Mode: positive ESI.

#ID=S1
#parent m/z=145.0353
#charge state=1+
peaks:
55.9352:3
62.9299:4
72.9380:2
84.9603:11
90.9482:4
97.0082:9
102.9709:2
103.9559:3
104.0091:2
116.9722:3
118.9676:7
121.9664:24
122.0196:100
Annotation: Unassigned. Eluted at 6.9 min.

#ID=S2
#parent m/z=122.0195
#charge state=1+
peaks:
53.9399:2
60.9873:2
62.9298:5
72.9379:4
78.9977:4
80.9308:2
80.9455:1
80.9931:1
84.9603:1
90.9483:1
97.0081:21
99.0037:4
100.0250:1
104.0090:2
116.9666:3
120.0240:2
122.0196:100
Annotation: No annotation. Eluted at 6.9 min.

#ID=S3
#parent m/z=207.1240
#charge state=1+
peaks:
66.0346:2
83.0609:23 C4H7N2+ loss of C6H8N2O
84.0449:4 C4H6NO+ loss of C6H9N3
84.9603:49
102.9710:9
115.9644:44
116.9725:3
120.9809:3
124.0871:23 C6H10N3+ loss of C4H5NO
125.0711:3
125.9863:7
133.9748:17
143.9971:17
148.0869:40 C8H10N3+ loss of C2H5NO
149.0913:2
165.1135:100 C8H13N4+ loss of C2H2O
165.9912:4
166.0975:37 C8H12N3O+ loss of C2H3N
166.1181:4
167.1010:3
184.0019:4
207.1241:34 C10H15N4O+ precursor
Annotation: Composition C10H15N4O+; not identified further. Estimated probability 0.96. Eluted at 10.1 min.

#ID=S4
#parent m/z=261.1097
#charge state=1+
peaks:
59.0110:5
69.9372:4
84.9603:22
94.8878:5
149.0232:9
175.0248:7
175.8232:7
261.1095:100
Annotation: Unknown. Eluted at 10.3 min.

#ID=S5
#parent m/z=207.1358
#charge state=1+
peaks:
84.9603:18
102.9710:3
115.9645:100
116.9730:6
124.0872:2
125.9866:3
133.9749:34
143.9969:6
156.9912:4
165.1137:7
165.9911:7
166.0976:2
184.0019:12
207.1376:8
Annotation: Not annotated. Eluted at 10.3 min.

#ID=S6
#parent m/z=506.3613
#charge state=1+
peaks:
57.0707:5 C4H9+
67.0547:7 C5H7+
71.0737:10
71.0862:6 C5H11+
83.9966:6
85.1011:8 C6H13+
86.0970:100 C5H12N+
95.0863:6 C7H11+
106.0929:6
125.0003:23 C2H6O4P+
163.0158:23 C5H8O4P+
186.1855:8 C11H24NO+
447.2877:14 C23H44O6P+ loss of C3H9N
506.3610:98 C26H53NO6P+ precursor
Annotation: Composition C26H53NO6P+; not identified further. Class: Glycerophospholipids. Estimated probability 1.00. Eluted at 10.4 min.

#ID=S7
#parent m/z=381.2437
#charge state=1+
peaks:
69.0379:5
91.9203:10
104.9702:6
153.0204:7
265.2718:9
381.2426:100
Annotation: No annotation. Eluted at 10.4 min.

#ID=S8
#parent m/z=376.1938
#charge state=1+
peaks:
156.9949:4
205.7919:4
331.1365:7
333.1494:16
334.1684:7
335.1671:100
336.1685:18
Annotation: No confident match or formula. Eluted at 10.4 min.

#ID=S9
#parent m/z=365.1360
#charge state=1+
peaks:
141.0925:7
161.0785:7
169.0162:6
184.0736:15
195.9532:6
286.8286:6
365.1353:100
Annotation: Unknown. Eluted at 10.6 min.

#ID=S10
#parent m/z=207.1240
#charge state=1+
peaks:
58.0660:4
83.0610:30 C4H7N2+ loss of C6H8N2O
84.0450:6 C4H6NO+ loss of C6H9N3
86.0966:3
115.9646:30
121.1015:3
124.0872:36 C6H10N3+ loss of C4H5NO
125.8609:3
133.9748:6
137.0320:3
148.0870:47 C8H10N3+ loss of C2H5NO
149.0898:4
165.1136:100 C8H13N4+ loss of C2H2O
166.0976:47 C8H12N3O+ loss of C2H3N
184.0014:4
184.0732:4
189.0901:3
207.1229:36 C10H15N4O+ precursor
Annotation: Composition C10H15N4O+; not identified further. Estimated probability 1.00. Eluted at 10.7 min.

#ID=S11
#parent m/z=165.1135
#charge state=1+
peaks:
83.0610:10 C4H7N2+ loss of C4H6N2
84.0451:3
123.0806:5
124.0872:100 C6H10N3+ loss of C2H3N
125.0905:3
148.0867:7 C8H10N3+ loss of NH3
165.1138:13 C8H13N4+ precursor
Annotation: Composition C8H13N4+; not identified further. Estimated probability 1.00. Eluted at 10.7 min.

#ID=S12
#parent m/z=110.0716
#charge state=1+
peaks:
55.0550:1 C4H7+ loss of CHN3
56.0503:1 C3H6N+ loss of C2H2N2
67.0298:1
67.0548:1
68.0502:10 C4H6N+ loss of CH2N2
69.0455:14 C3H5N2+ loss of C2H3N
70.0658:10 C4H8N+ loss of CN2
81.0705:1
82.0657:1
83.0609:4 C4H7N2+ loss of HCN
84.0814:1
87.0047:2
93.0451:2 C5H5N2+ loss of NH3
94.0658:2
96.0563:1 C4H6N3+ loss of CH2
110.0717:100 C5H8N3+ precursor
Annotation: Composition C5H8N3+; not identified further. Estimated probability 1.00. Eluted at 10.8 min.

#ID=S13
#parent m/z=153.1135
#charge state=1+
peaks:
58.0658:2
59.0610:5 C2H7N2+ loss of C5H6N2
68.0501:4 C4H6N+ loss of C3H7N3
69.0453:6 C3H5N2+ loss of C4H8N2
70.0659:18 C4H8N+ loss of C3H5N3
71.0609:5 C3H7N2+ loss of C4H6N2
72.0813:2
83.0608:4 C4H7N2+ loss of C3H6N2
84.0565:2
85.0766:17 C4H9N2+ loss of C3H4N2
93.0702:3
95.0609:14 C5H7N2+ loss of C2H6N2
97.0764:4 C5H9N2+ loss of C2H4N2
109.0763:7 C6H9N2+ loss of CH4N2
110.0717:31 C5H8N3+ loss of C2H5N
111.0560:2
111.0800:42
111.0917:24 C6H11N2+ loss of CH2N2
112.0875:67 C5H10N3+ loss of C2H3N
113.1078:3
122.0715:5 C6H8N3+ loss of CH5N
123.0750:2
124.0869:4 C6H10N3+ loss of CH3N
125.0821:3
126.1023:5 C6H12N3+ loss of HCN
136.0870:25 C7H10N3+ loss of NH3
137.1073:2
153.1135:100 C7H13N4+ precursor
Annotation: Composition C7H13N4+; not identified further. Estimated probability 1.00. Eluted at 10.8 min.

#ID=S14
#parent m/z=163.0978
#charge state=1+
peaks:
54.0347:52 C3H4N+ loss of C5H7N3
56.0503:4 C3H6N+ loss of C5H5N3
68.0506:3 C4H6N+ loss of C4H5N3
77.9001:3
81.0454:44 C4H5N2+ loss of C4H6N2
82.0534:4
95.0607:12 C5H7N2+ loss of C3H4N2
97.0765:15 C5H9N2+ loss of C3H2N2
105.0340:9
110.0716:6 C5H8N3+ loss of C3H3N
113.9560:3
113.9640:5
121.0637:8
121.0766:8 C7H9N2+ loss of CH2N2
122.0716:81 C6H8N3+ loss of C2H3N
123.0797:8
131.9744:4
136.0872:36 C7H10N3+ loss of HCN
140.0825:6
140.9178:4
141.9701:3
163.0980:100 C8H11N4+ precursor
Annotation: Composition C8H11N4+; not identified further. Estimated probability 1.00. Eluted at 10.8 min.

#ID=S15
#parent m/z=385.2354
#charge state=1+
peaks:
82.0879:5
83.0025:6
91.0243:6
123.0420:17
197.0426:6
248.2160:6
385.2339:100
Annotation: No confident match or formula. Eluted at 10.8 min.

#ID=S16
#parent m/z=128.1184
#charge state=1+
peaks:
58.0661:5 C3H8N+ loss of C3H6N2
59.0614:3
70.0659:21 C4H8N+ loss of C2H6N2
84.0816:3
85.0770:3
86.0609:4
86.0721:2
86.0974:2
87.0923:2
111.0921:100 C6H11N2+ loss of NH3
112.0951:6
128.1185:15 C6H14N3+ precursor
Annotation: Composition C6H14N3+; not identified further. Estimated probability 1.00. Eluted at 10.8 min.
Chance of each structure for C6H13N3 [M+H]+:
- (2-methyl-1,4,5,6-tetrahydropyrimidin-6-yl)methanamine, CC1=NCCC(CN)N1, p=6%
- 3-(3-aminopropylamino)propanenitrile, N#CCCNCCCN, p=6%
- none of these, p=88%

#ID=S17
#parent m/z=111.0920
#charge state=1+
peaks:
54.0346:1
56.0504:1 C3H6N+ loss of C3H5N
58.0658:1
68.0502:6 C4H6N+ loss of C2H5N
69.0455:6 C3H5N2+ loss of C3H6
70.0659:27 C4H8N+ loss of C2H3N
71.0373:1
71.0611:6 C3H7N2+ loss of C3H4
82.0657:1
83.0610:3 C4H7N2+ loss of C2H4
84.0812:1 C5H10N+ loss of HCN
85.0767:3 C4H9N2+ loss of C2H2
93.0454:1
93.0704:1
94.0657:2 C6H8N+ loss of NH3
95.0608:3 C5H7N2+ loss of CH4
96.0561:1
96.0690:1
111.0920:100 C6H11N2+ precursor
Annotation: Composition C6H11N2+; not identified further. Estimated probability 1.00. Eluted at 10.8 min.

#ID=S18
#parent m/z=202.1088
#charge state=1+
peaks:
67.0298:2
68.0503:3
79.0300:4
93.0453:5 C5H5N2+ loss of C5H7N3
95.0610:2
119.0610:2
120.0561:15 C6H6N3+ loss of C4H6N2
121.0639:3
134.0718:4 C7H8N3+ loss of C3H4N2
135.0669:2
136.0871:2
161.0823:100 C8H9N4+ loss of C2H3N
162.0871:6
175.0980:2
179.0927:14
202.1089:30 C10H12N5+ precursor
Annotation: Composition C10H12N5+; not identified further. Estimated probability 0.99. Eluted at 10.8 min.

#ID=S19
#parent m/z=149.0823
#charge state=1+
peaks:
56.0503:4 C3H6N+ loss of C4H3N3
64.9278:9
66.0345:11 C4H4N+ loss of C3H5N3
67.0298:47 C3H3N2+ loss of C4H6N2
68.0502:9 C4H6N+ loss of C3H3N3
80.0503:8 C5H6N+ loss of C2H3N3
81.0454:11 C4H5N2+ loss of C3H4N2
95.0609:8 C5H7N2+ loss of C2H2N2
96.0691:6
106.9574:5
107.0607:44 C6H7N2+ loss of CH2N2
108.0562:21 C5H6N3+ loss of C2H3N
108.0687:34 C6H8N2+•
109.0765:16 C6H9N2+ loss of CN2
110.0838:7
121.0284:15
121.0767:6
121.1015:8
122.0715:49 C6H8N3+ loss of HCN
123.9644:19
124.9680:14
132.0563:6 C7H6N3+ loss of NH3
140.0820:15
141.8676:5
149.0820:100 C7H9N4+ precursor
Annotation: Composition C7H9N4+; not identified further. Estimated probability 1.00. Eluted at 10.9 min.

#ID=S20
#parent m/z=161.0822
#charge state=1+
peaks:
52.0191:2
54.0347:3 C3H4N+ loss of C5H5N3
66.0345:3 C4H4N+ loss of C4H5N3
67.0297:3 C3H3N2+ loss of C5H6N2
68.0472:2
68.0502:12 C4H6N+ loss of C4H3N3
69.0453:2
79.0299:11 C4H3N2+ loss of C4H6N2
80.0376:4
81.0452:3 C4H5N2+ loss of C4H4N2
91.9199:3
92.0501:4 C6H6N+ loss of C2H3N3
93.0454:26 C5H5N2+ loss of C3H4N2
95.0610:4 C5H7N2+ loss of C3H2N2
96.0448:6
107.0607:4 C6H7N2+ loss of C2H2N2
108.0561:3 C5H6N3+ loss of C3H3N
111.0555:3
119.0608:7 C7H7N2+ loss of CH2N2
120.0560:71 C6H6N3+ loss of C2H3N
121.0640:45 C6H7N3+•
133.0638:2
134.0714:22 C7H8N3+ loss of HCN
135.0666:2
138.0661:18
159.0670:3
161.0823:100 C8H9N4+ precursor
Annotation: Composition C8H9N4+; not identified further. Estimated probability 1.00. Eluted at 11.0 min.

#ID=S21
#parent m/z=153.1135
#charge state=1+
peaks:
56.0502:2
58.0658:3 C3H8N+ loss of C4H5N3
68.0502:6 C4H6N+ loss of C3H7N3
70.0659:14 C4H8N+ loss of C3H5N3
71.0610:4 C3H7N2+ loss of C4H6N2
72.0815:3 C4H10N+ loss of C3H3N3
82.0655:2
84.0563:2
85.0766:13 C4H9N2+ loss of C3H4N2
93.0704:2
94.0659:2
95.0610:17 C5H7N2+ loss of C2H6N2
97.0764:6 C5H9N2+ loss of C2H4N2
103.8792:2
109.0763:9 C6H9N2+ loss of CH4N2
110.0717:21 C5H8N3+ loss of C2H5N
111.0801:20
111.0920:27 C6H11N2+ loss of CH2N2
112.0875:63 C5H10N3+ loss of C2H3N
113.0903:3
113.1074:4 C6H13N2+ loss of CN2
124.0874:3 C6H10N3+ loss of CH3N
126.1024:7 C6H12N3+ loss of HCN
135.0918:3
136.0870:31 C7H10N3+ loss of NH3
137.1077:4
153.1135:100 C7H13N4+ precursor
Annotation: Composition C7H13N4+; not identified further. Estimated probability 1.00. Eluted at 11.3 min.

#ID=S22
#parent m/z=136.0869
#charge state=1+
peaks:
54.0346:5 C3H4N+ loss of C4H6N2
67.0299:1
67.0548:1
68.0502:12 C4H6N+ loss of C3H4N2
69.0454:2 C3H5N2+ loss of C4H5N
81.0454:2 C4H5N2+ loss of C3H5N
83.0611:2 C4H7N2+ loss of C3H3N
84.0324:2
84.0561:1
93.0453:17 C5H5N2+ loss of C2H5N
94.0533:12 C5H6N2+•
94.0660:2 C6H8N+ loss of CH2N2
95.0610:28 C5H7N2+ loss of C2H3N
95.0858:2
96.0561:5 C4H6N3+ loss of C3H4
96.0688:26
97.0640:1
107.0606:1
108.0564:1
108.0686:3
109.0764:37 C6H9N2+ loss of HCN
109.1021:1
110.0718:6 C5H8N3+ loss of C2H2
110.0791:2
119.0609:3 C7H7N2+ loss of NH3
121.0886:3
134.0714:16
136.0871:100 C7H10N3+ precursor
Annotation: Composition C7H10N3+; not identified further. Estimated probability 1.00. Eluted at 11.3 min.

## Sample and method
Mass spectrometer: Q Exactive
Sample: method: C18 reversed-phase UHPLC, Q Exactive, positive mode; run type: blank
Study: Lab Serum Samples - No Phree Kit 020520
